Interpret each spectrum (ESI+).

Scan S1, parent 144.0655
BIG PEAKS (40-100%)	84.0454 [C4H6NO+ (C2H4O2 lost)]
MID-SIZE PEAKS (10-40%)	133.0760
SMALL PEAKS (0-10%)	85.0470 / 130.0530 / 134.0857 / 144.0637 [precursor]
Interpretation: Likely formula C6H9NO3 ([M+H]+, ion C6H10NO3+). Retention time: 33 s.
Ranked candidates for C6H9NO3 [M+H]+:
- Methyl L-pyroglutamate, COC(=O)C1CCC(O)=N1, p=0.42
- none of these, p=0.58

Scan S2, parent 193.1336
BIG PEAKS (40-100%)	135.0917 [C8H11N2+ (C3H6O lost)] / 149.1074 [C9H13N2+ (C2H4O lost)] / 193.1336 [precursor]
MID-SIZE PEAKS (10-40%)	108.0679 / 109.0754 [C6H9N2+ (C5H8O lost)] / 121.0757 [C7H9N2+ (C4H8O lost)] / 132.0719 / 133.0758 [C8H9N2+ (C3H8O lost)] / 136.0772 [C8H10NO+ (C3H7N lost)] / 147.0918 [C9H11N2+ (C2H6O lost)] / 150.1140 / 165.1018 [C9H13N2O+ (C2H4 lost)] / 175.1233 [C11H15N2+ (H2O lost)] / 177.0998 [C10H13N2O+ (CH4 lost)]
Interpretation: Likely formula C11H16N2O ([M+H]+, ion C11H17N2O+). Retention time: 35 s.

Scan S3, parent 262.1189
BIG PEAKS (40-100%)	216.1126 [C12H14N3O+ (CH2O2 lost)] / 244.1081 [C13H14N3O2+ (H2O lost)] / 262.1175 [precursor]
MID-SIZE PEAKS (10-40%)	121.0761 [C7H9N2+] / 131.0616 [C8H7N2+] / 133.0746 [C8H9N2+] / 135.0910 [C8H11N2+] / 146.0713 [C8H8N3+] / 148.0853 [C8H10N3+] / 160.0865 [C9H10N3+] / 175.0851 [C10H11N2O+ (C3H5NO2 lost)] / 176.0813 [C9H10N3O+ (C4H6O2 lost)] / 189.1034 [C11H13N2O+ (C2H3NO2 lost)] / 215.1064
Interpretation: Ion formula probably C13H16N3O3+. Retention time: 38 s.

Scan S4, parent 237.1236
BIG PEAKS (40-100%)	148.1119 [C10H14N+ (C2H3NO3 lost)]
MID-SIZE PEAKS (10-40%)	120.0810 [C8H10N+] / 132.0807 [C9H10N+] / 133.0881 / 146.0961 [C10H12N+ (C2H5NO3 lost)] / 149.1107 / 158.0975 [C11H12N+ (CH5NO3 lost)] / 175.1237 [C11H15N2+ (CH2O3 lost)]
SMALL PEAKS (0-10%)	84.0810 [C5H10N+] / 94.0661 [C6H8N+] / 149.0718 [C8H9N2O+ (C4H8O2 lost)] / 163.1227 [C10H15N2+ (C2H2O3 lost)] / 164.0430 / 235.1433
Interpretation: Composition C12H17N2O3+; not identified further. Retention time: 45 s.

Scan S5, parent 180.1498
BIG PEAKS (40-100%)	122.0834 / 163.1232 [C10H15N2+ (NH3 lost)]
MID-SIZE PEAKS (10-40%)	121.0755 [C7H9N2+ (C3H9N lost)] / 133.0751 / 139.0861
SMALL PEAKS (0-10%)	80.0497 [C5H6N+] / 107.0594 [C6H7N2+ (C4H11N lost)] / 123.0890 / 135.0916 [C8H11N2+ (C2H7N lost)] / 148.0993 / 164.1251
Interpretation: Likely formula C10H17N3 ([M+H]+, ion C10H18N3+). Retention time: 47 s.

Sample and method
Organism: Solanum tuberosum
MS platform: maXis
Study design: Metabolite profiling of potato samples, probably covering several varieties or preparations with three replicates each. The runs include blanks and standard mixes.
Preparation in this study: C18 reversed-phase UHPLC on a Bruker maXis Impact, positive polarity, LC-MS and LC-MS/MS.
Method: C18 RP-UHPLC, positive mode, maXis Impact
Dataset: Food potato 2018
Keywords: Food, potato
